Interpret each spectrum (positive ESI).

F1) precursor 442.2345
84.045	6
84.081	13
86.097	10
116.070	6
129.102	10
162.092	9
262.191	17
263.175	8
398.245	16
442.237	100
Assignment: Not annotated. RT = 3.2 min

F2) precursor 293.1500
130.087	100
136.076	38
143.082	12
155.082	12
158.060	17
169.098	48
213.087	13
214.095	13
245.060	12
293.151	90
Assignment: Ion C15H21N2O4+, likely [M+H]+ of C15H20N2O4; structure open. RT = 3.2 min.
Peak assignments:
- m/z 130.087 C6H12NO2+
- m/z 136.076 C8H10NO+
- m/z 143.082 C6H11N2O2+
- m/z 155.082 C7H11N2O2+
- m/z 158.060 C10H8NO+
- m/z 169.098 C8H13N2O2+
- m/z 213.087 C9H13N2O4+ loss of C6H8
- m/z 214.095 C9H14N2O4+•
- m/z 293.151 precursor

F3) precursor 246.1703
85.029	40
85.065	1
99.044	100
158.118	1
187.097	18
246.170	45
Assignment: The ion is C12H24NO4+. RT = 3.2 min.
Peak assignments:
- m/z 85.029 C4H5O2+
- m/z 99.044 C5H7O2+
- m/z 187.097 C9H15O4+ loss of C3H9N
- m/z 246.170 precursor

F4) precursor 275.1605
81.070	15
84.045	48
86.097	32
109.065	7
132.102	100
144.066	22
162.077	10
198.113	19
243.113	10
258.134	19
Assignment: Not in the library, but it fragments like gamma-Glutamylleucine (CC(C)CC(NC(=O)CCC(N)C(=O)O)C(=O)O) offset by +14.0157 = +CH2. So [M+H]+ of C12H22N2O5. The formula is firmer than the structure. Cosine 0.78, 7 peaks. RT = 3.3 min.
Peak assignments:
- m/z 84.045 C4H6NO+
- m/z 86.097 C5H12N+
- m/z 132.102 C6H14NO2+
- m/z 144.066 C6H10NO3+
- m/z 198.113 C10H16NO3+ loss of C2H7NO2
- m/z 258.134 C12H20NO5+ loss of NH3

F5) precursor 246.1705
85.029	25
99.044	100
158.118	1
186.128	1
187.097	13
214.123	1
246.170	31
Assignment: The ion is C12H24NO4+. RT = 3.3 min.
Peak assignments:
- m/z 85.029 C4H5O2+
- m/z 99.044 C5H7O2+
- m/z 187.097 C9H15O4+ loss of C3H9N
- m/z 246.170 precursor

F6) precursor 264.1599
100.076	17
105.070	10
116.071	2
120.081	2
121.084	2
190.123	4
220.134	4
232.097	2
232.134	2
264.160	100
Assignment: The ion is C15H22NO3+. RT = 3.4 min.
Peak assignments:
- m/z 100.076 C5H10NO+
- m/z 105.070 C8H9+
- m/z 116.071 C5H10NO2+
- m/z 120.081 C8H10N+
- m/z 190.123 C12H16NO+ loss of C3H6O2
- m/z 220.134 C13H18NO2+ loss of C2H4O
- m/z 232.134 C14H18NO2+ loss of CH4O
- m/z 264.160 precursor

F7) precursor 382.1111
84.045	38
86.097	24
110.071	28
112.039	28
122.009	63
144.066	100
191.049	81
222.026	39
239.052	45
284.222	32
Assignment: Ion C13H24N3O6S2+, likely [M+H]+ of C13H23N3O6S2; structure open. RT = 3.4 min.
Peak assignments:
- m/z 84.045 C4H6NO+
- m/z 86.097 C5H12N+
- m/z 110.071 C5H8N3+
- m/z 112.039 C5H6NO2+
- m/z 144.066 C6H10NO3+
- m/z 191.049 C6H11N2O3S+
- m/z 222.026 C7H12NO3S2+
- m/z 239.052 C7H15N2O3S2+

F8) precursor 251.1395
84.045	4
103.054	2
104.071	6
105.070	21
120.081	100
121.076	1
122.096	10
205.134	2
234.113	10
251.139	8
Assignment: Ion C13H19N2O3+, likely [M+H]+ of C13H18N2O3; structure open. RT = 3.4 min.
Peak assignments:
- m/z 84.045 C4H6NO+
- m/z 104.071 C4H10NO2+
- m/z 105.070 C8H9+
- m/z 120.081 C8H10N+
- m/z 122.096 C8H12N+
- m/z 234.113 C13H16NO3+ loss of NH3
- m/z 251.139 precursor

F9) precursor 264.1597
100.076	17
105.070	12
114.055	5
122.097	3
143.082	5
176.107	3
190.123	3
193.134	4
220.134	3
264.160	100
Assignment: The ion is C15H22NO3+. RT = 3.5 min.
Peak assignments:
- m/z 100.076 C5H10NO+
- m/z 105.070 C8H9+
- m/z 114.055 C5H8NO2+
- m/z 122.097 C8H12N+
- m/z 176.107 C11H14NO+ loss of C4H8O2
- m/z 190.123 C12H16NO+ loss of C3H6O2
- m/z 220.134 C13H18NO2+ loss of C2H4O
- m/z 264.160 precursor

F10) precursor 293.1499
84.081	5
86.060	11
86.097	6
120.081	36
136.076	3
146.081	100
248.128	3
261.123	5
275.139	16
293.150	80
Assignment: The ion is C15H21N2O4+. RT = 3.6 min.
Peak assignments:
- m/z 84.081 C5H10N+
- m/z 86.060 C4H8NO+
- m/z 86.097 C5H12N+
- m/z 120.081 C8H10N+
- m/z 146.081 C6H12NO3+
- m/z 261.123 C14H17N2O3+ loss of CH4O
- m/z 275.139 C15H19N2O3+ loss of H2O
- m/z 293.150 precursor

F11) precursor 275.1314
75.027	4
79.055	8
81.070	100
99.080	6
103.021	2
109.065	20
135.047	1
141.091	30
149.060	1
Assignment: C13H23O4S+ fits the precursor and fragments; [M+H]+ of C13H22O4S. Structure not assigned. RT = 3.6 min.
Peak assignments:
- m/z 79.055 C6H7+
- m/z 81.070 C6H9+
- m/z 99.080 C6H11O+
- m/z 109.065 C7H9O+
- m/z 141.091 C8H13O2+

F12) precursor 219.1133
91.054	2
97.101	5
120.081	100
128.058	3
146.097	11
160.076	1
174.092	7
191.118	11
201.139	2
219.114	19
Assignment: The ion is C12H15N2O2+. RT = 3.7 min.
Candidates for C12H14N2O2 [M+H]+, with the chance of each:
- Cyclo(L-Phe-Ala), CC1NC(=O)C(Cc2ccccc2)NC1=O 0.46
- none of these 0.54
Peak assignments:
- m/z 120.081 C8H10N+ loss of C4H5NO2
- m/z 146.097 C10H12N+ loss of C2H3NO2
- m/z 174.092 C11H12NO+ loss of CH3NO
- m/z 191.118 C11H15N2O+ loss of CO
- m/z 219.114 precursor

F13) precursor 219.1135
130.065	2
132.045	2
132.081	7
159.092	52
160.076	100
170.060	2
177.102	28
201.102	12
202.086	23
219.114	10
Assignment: Ion C12H15N2O2+, likely [M+H]+ of C12H14N2O2; structure open. Class: Indoles and derivatives. RT = 3.9 min.
Candidates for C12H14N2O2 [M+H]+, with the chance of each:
- N-Acetylserotonin, CC(=O)NCCc1c[nH]c2ccc(O)cc12 0.11
- 3a-acetoxyl-1,2,3,3a,8,8a-hexahydropyrrolo-[2,3-b]indol, CC(=O)OC12CCNC1Nc1ccccc12 0.03
- none of these 0.86
Peak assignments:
- m/z 132.081 C9H10N+ loss of C3H5NO2
- m/z 159.092 C10H11N2+ loss of C2H4O2
- m/z 160.076 C10H10NO+ loss of C2H5NO
- m/z 177.102 C10H13N2O+ loss of C2H2O
- m/z 201.102 C12H13N2O+ loss of H2O
- m/z 202.086 C12H12NO2+ loss of NH3
- m/z 219.114 precursor

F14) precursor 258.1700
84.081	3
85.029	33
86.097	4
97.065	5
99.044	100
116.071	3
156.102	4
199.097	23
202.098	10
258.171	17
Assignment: The ion is C13H24NO4+. RT = 3.9 min.
Peak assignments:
- m/z 85.029 C4H5O2+
- m/z 86.097 C5H12N+
- m/z 97.065 C6H9O+
- m/z 99.044 C5H7O2+
- m/z 199.097 C10H15O4+ loss of C3H9N
- m/z 258.171 precursor

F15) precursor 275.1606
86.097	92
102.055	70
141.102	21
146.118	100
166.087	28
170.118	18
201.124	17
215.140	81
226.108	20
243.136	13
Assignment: Ion C12H23N2O5+, likely [M+H]+ of C12H22N2O5; structure open. Class: Carboxylic acids and derivatives. RT = 3.9 min.
Peak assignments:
- m/z 86.097 C5H12N+
- m/z 102.055 C4H8NO2+
- m/z 141.102 C7H13N2O+
- m/z 146.118 C7H16NO2+
- m/z 166.087 C9H12NO2+
- m/z 170.118 C9H16NO2+
- m/z 201.124 C9H17N2O3+ loss of C3H6O2
- m/z 215.140 C10H19N2O3+ loss of C2H4O2
- m/z 226.108 C11H16NO4+ loss of CH7NO

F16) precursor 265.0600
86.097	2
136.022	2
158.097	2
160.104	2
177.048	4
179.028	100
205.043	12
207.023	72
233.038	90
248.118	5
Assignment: Unknown. RT = 4.0 min

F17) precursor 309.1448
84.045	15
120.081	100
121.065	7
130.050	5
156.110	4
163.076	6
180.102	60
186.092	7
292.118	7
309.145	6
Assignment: The ion is C15H21N2O5+. RT = 4.1 min.
Peak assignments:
- m/z 84.045 C4H6NO+
- m/z 120.081 C8H10N+
- m/z 121.065 C8H9O+
- m/z 130.050 C5H8NO3+
- m/z 163.076 C10H11O2+
- m/z 180.102 C10H14NO2+
- m/z 186.092 C12H12NO+
- m/z 292.118 C15H18NO5+ loss of NH3
- m/z 309.145 precursor

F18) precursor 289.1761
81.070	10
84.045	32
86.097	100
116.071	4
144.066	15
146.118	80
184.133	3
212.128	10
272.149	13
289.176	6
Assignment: Ion C13H25N2O5+, likely [M+H]+ of C13H24N2O5; structure open. RT = 4.2 min.
Candidates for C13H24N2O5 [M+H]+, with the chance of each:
- COC(=O)C(N)CCC(=O)NC(CC(C)C)C(=O)OC (in silico) 0.13
- none of these 0.87
Peak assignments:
- m/z 81.070 C6H9+
- m/z 84.045 C4H6NO+
- m/z 86.097 C5H12N+
- m/z 144.066 C6H10NO3+
- m/z 146.118 C7H16NO2+
- m/z 212.128 C11H18NO3+ loss of C2H7NO2
- m/z 272.149 C13H22NO5+ loss of NH3
- m/z 289.176 precursor

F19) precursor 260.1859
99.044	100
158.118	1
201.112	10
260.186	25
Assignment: The ion is C13H26NO4+. RT = 4.3 min.
Candidates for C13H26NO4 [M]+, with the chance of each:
- [4-carboxy-3-(3-methylbutanoyloxy)butyl]-trimethylazanium, CC(C)CC(=O)OC(CC[N+](C)(C)C)CC(=O)O 0.09
- (4-carboxy-3-pentanoyloxybutyl)-trimethylazanium, CCCCC(=O)OC(CC[N+](C)(C)C)CC(=O)O 0.05
- none of these 0.86
Peak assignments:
- m/z 99.044 C5H7O2+
- m/z 201.112 C10H17O4+ loss of C3H9N
- m/z 260.186 precursor

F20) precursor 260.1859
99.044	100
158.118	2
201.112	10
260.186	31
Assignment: The ion is C13H26NO4+. RT = 4.4 min.
Candidates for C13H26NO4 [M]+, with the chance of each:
- [4-carboxy-3-(3-methylbutanoyloxy)butyl]-trimethylazanium, CC(C)CC(=O)OC(CC[N+](C)(C)C)CC(=O)O 0.09
- (4-carboxy-3-pentanoyloxybutyl)-trimethylazanium, CCCCC(=O)OC(CC[N+](C)(C)C)CC(=O)O 0.05
- none of these 0.86
Peak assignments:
- m/z 99.044 C5H7O2+
- m/z 201.112 C10H17O4+ loss of C3H9N
- m/z 260.186 precursor

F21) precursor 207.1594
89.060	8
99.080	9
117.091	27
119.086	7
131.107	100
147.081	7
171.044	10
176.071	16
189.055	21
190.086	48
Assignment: Ion C10H23O4+, likely [M+H]+ of C10H22O4; structure open. RT = 4.5 min.
Peak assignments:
- m/z 89.060 C4H9O2+
- m/z 99.080 C6H11O+
- m/z 117.091 C6H13O2+ loss of C4H10O2
- m/z 119.086 C9H11+ loss of CH12O4
- m/z 131.107 C7H15O2+ loss of C3H8O2

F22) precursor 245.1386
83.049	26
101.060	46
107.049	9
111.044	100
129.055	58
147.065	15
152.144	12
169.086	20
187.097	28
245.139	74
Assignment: The ion is C12H21O5+. RT = 4.5 min.
Peak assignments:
- m/z 83.049 C5H7O+
- m/z 101.060 C5H9O2+
- m/z 107.049 C7H7O+
- m/z 111.044 C6H7O2+
- m/z 129.055 C6H9O3+
- m/z 147.065 C6H11O4+ loss of C6H10O
- m/z 169.086 C9H13O3+ loss of C3H8O2
- m/z 187.097 C9H15O4+ loss of C3H6O
- m/z 245.139 precursor

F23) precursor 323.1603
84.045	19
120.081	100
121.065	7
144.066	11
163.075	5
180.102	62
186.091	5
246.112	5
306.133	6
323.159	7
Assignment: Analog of 3-amino-4-((1-methoxy-1-oxo-3-phenylpropan-2-yl)amino)-2-oxobutanoic acid pentanoyl chloride (CCCCC(=O)NC(CNC(Cc1ccccc1)C(=O)OC)C(=O)C(=O)O); mass difference -56.0262, -C3H4O. Formula C16H22N2O5, [M+H]+. The formula is firmer than the structure. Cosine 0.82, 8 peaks. RT = 4.5 min.
Peak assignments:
- m/z 120.081 C8H10N+
- m/z 121.065 C8H9O+
- m/z 144.066 C6H10NO3+
- m/z 163.075 C10H11O2+
- m/z 180.102 C10H14NO2+
- m/z 323.159 precursor

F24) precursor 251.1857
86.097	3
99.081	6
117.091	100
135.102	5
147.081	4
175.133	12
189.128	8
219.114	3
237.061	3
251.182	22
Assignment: Ion C12H27O5+, likely [M+H]+ of C12H26O5; structure open. RT = 4.5 min.
Candidates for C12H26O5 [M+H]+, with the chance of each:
- CC(O)COCC(C)OC(C)COCC(C)O 0.29
- Tetrapropylene glycol, CC(O)COC(C)COC(C)COC(C)CO 0.18
- CC(O)COC(C)COCC(C)OCC(C)O 0.17
- 1-[2-[2-(2-hydroxypropoxy)propoxy]propoxy]propan-2-ol, CC(O)COCC(C)OCC(C)OCC(C)O 0.09
- 3-[3-[3-(3-hydroxypropoxy)propoxy]propoxy]propan-1-ol, OCCCOCCCOCCCOCCCO 0.09
- none of these 0.18
Peak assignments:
- m/z 99.081 C6H11O+
- m/z 117.091 C6H13O2+
- m/z 135.102 C6H15O3+
- m/z 175.133 C9H19O3+ loss of C3H8O2

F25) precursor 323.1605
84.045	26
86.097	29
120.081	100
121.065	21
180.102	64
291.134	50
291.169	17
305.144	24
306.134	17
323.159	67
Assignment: Ion C16H23N2O5+, likely [M+H]+ of C16H22N2O5; structure open. RT = 4.6 min.
Peak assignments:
- m/z 84.045 C4H6NO+
- m/z 86.097 C5H12N+
- m/z 120.081 C8H10N+
- m/z 121.065 C8H9O+
- m/z 180.102 C10H14NO2+
- m/z 291.134 C15H19N2O4+ loss of CH4O
- m/z 306.134 C16H20NO5+ loss of NH3
- m/z 323.159 precursor

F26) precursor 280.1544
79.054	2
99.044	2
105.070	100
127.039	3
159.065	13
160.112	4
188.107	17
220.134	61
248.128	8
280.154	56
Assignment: The ion is C15H22NO4+. RT = 4.7 min.
Peak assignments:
- m/z 105.070 C8H9+
- m/z 159.065 C7H11O4+
- m/z 188.107 C12H14NO+ loss of C3H8O3
- m/z 220.134 C13H18NO2+ loss of C2H4O2
- m/z 248.128 C14H18NO3+ loss of CH4O
- m/z 280.154 precursor

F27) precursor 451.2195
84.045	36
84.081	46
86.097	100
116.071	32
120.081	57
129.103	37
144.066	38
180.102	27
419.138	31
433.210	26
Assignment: No annotation. RT = 4.8 min

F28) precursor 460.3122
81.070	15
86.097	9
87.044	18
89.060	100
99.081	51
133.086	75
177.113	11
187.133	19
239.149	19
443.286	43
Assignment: Ion C20H46NO10+, likely [M+NH4]+ of C20H42O10; structure open. RT = 4.8 min.
Peak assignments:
- m/z 81.070 C6H9+
- m/z 87.044 C4H7O2+
- m/z 89.060 C4H9O2+
- m/z 99.081 C6H11O+
- m/z 133.086 C6H13O3+
- m/z 177.113 C8H17O4+
- m/z 187.133 C10H19O3+
- m/z 239.149 C10H23O6+
- m/z 443.286 C20H43O10+ loss of NH3

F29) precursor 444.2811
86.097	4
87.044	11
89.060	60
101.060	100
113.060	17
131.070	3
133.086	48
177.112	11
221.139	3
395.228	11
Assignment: Ion C19H42NO10+, likely [M+NH4]+ of C19H38O10; structure open. RT = 5.1 min.
Candidates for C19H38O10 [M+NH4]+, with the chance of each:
- COC(=O)CCCOCCOCCOCCOCCOCCOCCOCCO (in silico) 0.07
- CCOC(=O)CCOCCOCCOCCOCCOCCOCCOCCO 0.06
- none of these 0.87
Peak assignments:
- m/z 87.044 C4H7O2+
- m/z 89.060 C4H9O2+
- m/z 101.060 C5H9O2+
- m/z 113.060 C6H9O2+
- m/z 133.086 C6H13O3+
- m/z 177.112 C8H17O4+
- m/z 395.228 C18H35O9+ loss of CH7NO

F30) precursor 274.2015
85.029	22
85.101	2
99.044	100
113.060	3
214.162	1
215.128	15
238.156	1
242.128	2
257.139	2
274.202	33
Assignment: The ion is C14H28NO4+. RT = 5.1 min.
Peak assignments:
- m/z 85.029 C4H5O2+
- m/z 99.044 C5H7O2+
- m/z 215.128 C11H19O4+ loss of C3H9N
- m/z 274.202 precursor

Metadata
Source given for the study: environmental samples
Mass spectrometer: Q Exactive
Study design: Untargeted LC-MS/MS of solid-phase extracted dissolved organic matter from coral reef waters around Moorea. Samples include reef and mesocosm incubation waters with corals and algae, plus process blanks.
Setting: coral reef, Moorea
Extract: solid-phase extraction (PPL)
Material: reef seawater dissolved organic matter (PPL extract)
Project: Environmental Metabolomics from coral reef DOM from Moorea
